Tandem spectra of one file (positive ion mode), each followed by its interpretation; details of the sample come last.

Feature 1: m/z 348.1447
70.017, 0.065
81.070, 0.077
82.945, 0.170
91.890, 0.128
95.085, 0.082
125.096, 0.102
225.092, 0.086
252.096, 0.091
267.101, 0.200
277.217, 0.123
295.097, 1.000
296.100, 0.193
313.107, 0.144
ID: Likely formula C18H18O6 ([M+NH4]+, ion C18H22NO6+). Estimated probability 0.92. Elutes at 189 s.

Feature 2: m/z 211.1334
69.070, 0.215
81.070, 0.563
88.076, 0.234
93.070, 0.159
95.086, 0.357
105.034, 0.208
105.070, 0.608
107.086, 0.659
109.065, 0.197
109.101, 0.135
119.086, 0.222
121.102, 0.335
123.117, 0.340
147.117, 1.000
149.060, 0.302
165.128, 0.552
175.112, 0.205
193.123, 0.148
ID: Fragments: 147.117 C11H15+, 107.086 C8H11+, 105.070 C8H9+. Composition C12H19O3+; not identified further. Estimated probability 1.00. Elutes at 191 s.

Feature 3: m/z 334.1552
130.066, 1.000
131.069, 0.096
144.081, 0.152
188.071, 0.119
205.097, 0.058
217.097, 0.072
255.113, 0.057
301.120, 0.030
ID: Main product ions: 188.071 C11H10NO2+, 144.081 C10H10N+, 130.066 C9H8N+. [M+H]+ of C20H19N3O2; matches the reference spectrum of O=C(O)C(Cc1c[nH]c2ccccc12)NCc1c[nH]c2ccccc12. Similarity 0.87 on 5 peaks. Elutes at 191 s.

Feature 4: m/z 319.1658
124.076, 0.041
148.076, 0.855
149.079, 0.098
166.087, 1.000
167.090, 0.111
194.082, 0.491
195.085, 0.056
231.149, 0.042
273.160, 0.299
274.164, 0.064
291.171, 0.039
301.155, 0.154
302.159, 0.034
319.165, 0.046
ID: Fragments: 301.155 C17H21N2O3+, 273.160 C16H21N2O2+, 231.149 C14H19N2O+, 194.082 C10H12NO3+, 166.087 C9H12NO2+, 148.076 C9H10NO+. Likely formula C17H22N2O4 ([M+H]+, ion C17H23N2O4+). Estimated probability 0.96. Elutes at 192 s.

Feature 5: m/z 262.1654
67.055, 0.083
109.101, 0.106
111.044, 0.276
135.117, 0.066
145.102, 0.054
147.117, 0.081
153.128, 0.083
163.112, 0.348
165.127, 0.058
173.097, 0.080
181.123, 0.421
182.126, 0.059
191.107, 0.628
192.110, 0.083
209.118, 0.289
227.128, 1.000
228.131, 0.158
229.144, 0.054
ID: Fragment formulas: 227.128 C12H19O4+, 191.107 C12H15O2+. Likely formula C12H20O5 ([M+NH4]+, ion C12H24NO5+). Estimated probability 0.99. Elutes at 194 s.
Candidates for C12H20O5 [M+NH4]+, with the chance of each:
  4-Oxododecanedioic acid, O=C(O)CCCCCCCC(=O)CCC(=O)O (0.30)
  6-Oxododecanedioic acid, O=C(O)CCCCCC(=O)CCCCC(=O)O (0.04)
  something else (0.66)

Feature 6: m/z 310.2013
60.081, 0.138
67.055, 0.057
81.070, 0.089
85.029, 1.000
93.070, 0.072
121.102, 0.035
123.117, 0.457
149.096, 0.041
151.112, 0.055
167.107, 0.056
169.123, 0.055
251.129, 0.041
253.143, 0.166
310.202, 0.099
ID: Fragments: 253.143 C14H21O4+, 123.117 C9H15+, 85.029 C4H5O2+, 60.081 C3H10N+. acylcarnitine; CAR 10:3; C17H27NO4; [M+H]+. Elutes at 195 s.

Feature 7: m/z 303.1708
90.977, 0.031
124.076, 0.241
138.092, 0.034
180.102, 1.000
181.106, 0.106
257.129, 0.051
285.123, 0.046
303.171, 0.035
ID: Best ion formula, uncertain: C17H23N2O3+. Estimated probability 0.53. Elutes at 195 s.

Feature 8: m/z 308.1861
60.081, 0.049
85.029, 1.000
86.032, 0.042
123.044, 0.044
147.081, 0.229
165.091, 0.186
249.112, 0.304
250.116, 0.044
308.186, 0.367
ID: Main product ions: 249.112 C14H17O4+, 165.091 C10H13O2+, 147.081 C10H11O+, 123.044 C7H7O2+, 85.029 C4H5O2+, 60.081 C3H10N+. Composition C17H26NO4+; not identified further. Estimated probability 1.00. Elutes at 197 s.

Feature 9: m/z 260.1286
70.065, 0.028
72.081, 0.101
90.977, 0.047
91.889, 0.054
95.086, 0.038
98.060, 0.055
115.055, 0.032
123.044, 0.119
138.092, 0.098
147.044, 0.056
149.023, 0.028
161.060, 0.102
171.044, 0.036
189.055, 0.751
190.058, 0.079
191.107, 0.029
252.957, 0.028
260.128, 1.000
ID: Assigned ions: 189.055 C11H9O3+, 161.060 C10H9O2+, 147.044 C9H7O2+, 138.092 C8H12NO+, 123.044 C7H7O2+, 72.081 C4H10N+. Likely formula C15H17NO3 ([M+H]+, ion C15H18NO3+). Estimated probability 0.96. Elutes at 197 s.
Candidates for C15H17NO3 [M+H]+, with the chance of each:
  O=C(C=CC=Cc1ccc(O)c(O)c1)N1CCCC1 (in silico) (0.17)
  something else (0.83)

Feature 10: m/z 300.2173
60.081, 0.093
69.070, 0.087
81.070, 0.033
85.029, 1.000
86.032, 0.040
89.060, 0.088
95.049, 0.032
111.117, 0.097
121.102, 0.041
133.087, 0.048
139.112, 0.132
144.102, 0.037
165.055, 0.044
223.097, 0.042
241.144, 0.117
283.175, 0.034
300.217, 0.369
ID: Assigned ions: 241.144 C13H21O4+, 139.112 C9H15O+, 111.117 C8H15+, 85.029 C4H5O2+, 69.070 C5H9+, 60.081 C3H10N+. acylcarnitine; CAR 9:1; C16H29NO4; [M+H]+. Elutes at 199 s.

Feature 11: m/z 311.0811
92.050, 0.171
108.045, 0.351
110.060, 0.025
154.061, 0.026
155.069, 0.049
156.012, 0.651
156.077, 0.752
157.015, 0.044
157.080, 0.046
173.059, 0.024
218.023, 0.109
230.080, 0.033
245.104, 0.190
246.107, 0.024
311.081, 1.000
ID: Main product ions: 245.104 C12H13N4O2+, 218.023 C6H8N3O4S+, 156.077 C6H10N3O2+, 156.012 C6H6NO2S+, 108.045 C6H6NO+, 92.050 C6H6N+. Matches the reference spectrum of Sulfadimethoxine. Formula C12H14N4O4S, ion [M+H]+, structure COc1cc(NS(=O)(=O)c2ccc(N)cc2)nc(OC)n1. The isomer Sulfadoxine (COc1ncnc(NS(=O)(=O)c2ccc(N)cc2)c1OC) fits about as well. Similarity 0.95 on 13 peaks. Elutes at 202 s.

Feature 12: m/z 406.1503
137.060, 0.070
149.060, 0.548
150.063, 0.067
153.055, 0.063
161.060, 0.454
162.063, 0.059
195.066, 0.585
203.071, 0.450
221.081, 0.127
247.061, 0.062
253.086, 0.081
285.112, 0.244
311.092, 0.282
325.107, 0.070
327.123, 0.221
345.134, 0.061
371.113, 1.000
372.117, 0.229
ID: Fragments: 371.113 C20H19O7+, 195.066 C10H11O4+, 161.060 C10H9O2+, 149.060 C9H9O2+. Composition C20H24NO8+; not identified further. Estimated probability 0.99. Elutes at 205 s.

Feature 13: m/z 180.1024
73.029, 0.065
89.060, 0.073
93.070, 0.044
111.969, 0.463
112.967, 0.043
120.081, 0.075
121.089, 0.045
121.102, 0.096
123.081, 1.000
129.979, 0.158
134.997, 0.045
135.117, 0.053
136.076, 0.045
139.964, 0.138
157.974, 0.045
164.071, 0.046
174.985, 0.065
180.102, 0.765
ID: Composition C10H14NO2+; not identified further. Estimated probability 1.00. Elutes at 210 s.

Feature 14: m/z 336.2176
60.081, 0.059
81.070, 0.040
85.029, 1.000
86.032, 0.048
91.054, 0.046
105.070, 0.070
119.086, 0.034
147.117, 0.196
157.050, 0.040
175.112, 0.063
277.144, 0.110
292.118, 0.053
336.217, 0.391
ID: Composition C19H30NO4+; not identified further. Estimated probability 1.00. Elutes at 211 s.

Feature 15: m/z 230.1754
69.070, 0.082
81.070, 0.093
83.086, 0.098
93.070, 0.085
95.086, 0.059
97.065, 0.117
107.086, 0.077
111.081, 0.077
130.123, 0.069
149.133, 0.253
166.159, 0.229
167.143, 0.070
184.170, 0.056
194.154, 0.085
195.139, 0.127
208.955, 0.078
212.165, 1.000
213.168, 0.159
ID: Assigned ions: 212.165 C12H22NO2+, 149.133 C11H17+. Likely formula C12H23NO3 ([M+H]+, ion C12H24NO3+). Likely class: Fatty Acyls. Estimated probability 0.94. Elutes at 212 s.
Candidates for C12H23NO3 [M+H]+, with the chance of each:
  12-amino-12-oxododecanoic acid, NC(=O)CCCCCCCCCCC(=O)O (in silico) (0.21)
  something else (0.79)

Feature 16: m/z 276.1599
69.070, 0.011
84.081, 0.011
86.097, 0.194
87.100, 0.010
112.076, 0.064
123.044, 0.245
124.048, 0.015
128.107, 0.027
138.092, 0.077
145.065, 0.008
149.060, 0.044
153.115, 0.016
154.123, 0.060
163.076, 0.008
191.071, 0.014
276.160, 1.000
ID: Main product ions: 154.123 C9H16NO+, 149.060 C9H9O2+, 138.092 C8H12NO+, 123.044 C7H7O2+, 112.076 C6H10NO+, 86.097 C5H12N+. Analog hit: Piperanine | O=C(C=CCCc1ccc2c(c1)OCO2)N1CCCCC1 | [M+H]+ | delta -12.0000 | -C. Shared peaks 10, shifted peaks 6. That gives C16H21NO3 ([M+H]+). The scaffold is a hypothesis. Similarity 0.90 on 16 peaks. Elutes at 213 s.

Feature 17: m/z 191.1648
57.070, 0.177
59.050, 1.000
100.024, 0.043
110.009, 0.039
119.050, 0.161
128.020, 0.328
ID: Fragment formulas: 59.050 C3H7O+, 57.070 C4H9+. Likely formula C10H22O3 ([M+H]+, ion C10H23O3+). Estimated probability 0.91. Elutes at 217 s.
Candidates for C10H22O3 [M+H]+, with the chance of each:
  1-(1-butoxypropan-2-yloxy)propan-2-ol, CCCCOCC(C)OCC(C)O (0.27)
  2-(2-butoxypropoxy)propan-1-ol, CCCCOC(C)COC(C)CO (0.05)
  3-(3-butoxypropoxy)propan-1-ol, CCCCOCCCOCCCO (in silico) (0.03)
  1-(2-butoxypropoxy)propan-2-ol, CCCCOC(C)COCC(C)O (0.03)
  something else (0.62)

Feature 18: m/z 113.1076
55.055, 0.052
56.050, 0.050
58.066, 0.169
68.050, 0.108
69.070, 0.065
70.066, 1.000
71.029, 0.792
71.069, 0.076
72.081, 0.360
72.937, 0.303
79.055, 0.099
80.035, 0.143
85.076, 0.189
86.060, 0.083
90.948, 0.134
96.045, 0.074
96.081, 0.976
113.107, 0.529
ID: Peaks explained: 96.081 C6H10N+, 85.076 C4H9N2+, 72.081 C4H10N+, 70.066 C4H8N+. Composition C6H13N2+; not identified further. Estimated probability 1.00. Elutes at 218 s.

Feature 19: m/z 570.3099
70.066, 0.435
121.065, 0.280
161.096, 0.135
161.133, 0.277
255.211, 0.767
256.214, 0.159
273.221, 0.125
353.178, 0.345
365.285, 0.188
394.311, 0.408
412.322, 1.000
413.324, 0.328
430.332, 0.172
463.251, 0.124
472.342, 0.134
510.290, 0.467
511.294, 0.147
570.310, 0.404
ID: Likely formula C29H47NO8S ([M+H]+, ion C29H48NO8S+). Likely class: Steroids and steroid derivatives. Estimated probability 0.93. Elutes at 219 s.

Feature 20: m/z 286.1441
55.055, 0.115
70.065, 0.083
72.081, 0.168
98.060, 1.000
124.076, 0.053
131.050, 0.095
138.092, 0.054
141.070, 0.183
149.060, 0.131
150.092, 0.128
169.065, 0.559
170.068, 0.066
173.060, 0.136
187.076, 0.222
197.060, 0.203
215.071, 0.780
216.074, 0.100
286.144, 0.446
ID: Likely formula C17H19NO3 ([M+H]+, ion C17H20NO3+). Estimated probability 0.98. Elutes at 220 s.
Candidates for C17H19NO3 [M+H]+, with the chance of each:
  O=C(C=CC=CC=Cc1ccc(O)c(O)c1)N1CCCC1 (in silico) (0.17)
  something else (0.83)

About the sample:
Organism or sample type: Homo sapiens
Acquired on: Q Exactive
Preparation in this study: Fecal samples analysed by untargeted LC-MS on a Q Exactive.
Sample metadata: clinical group: inflammatory bowel disease; material: feces
Study: IBD Stool Samples Metabolomics
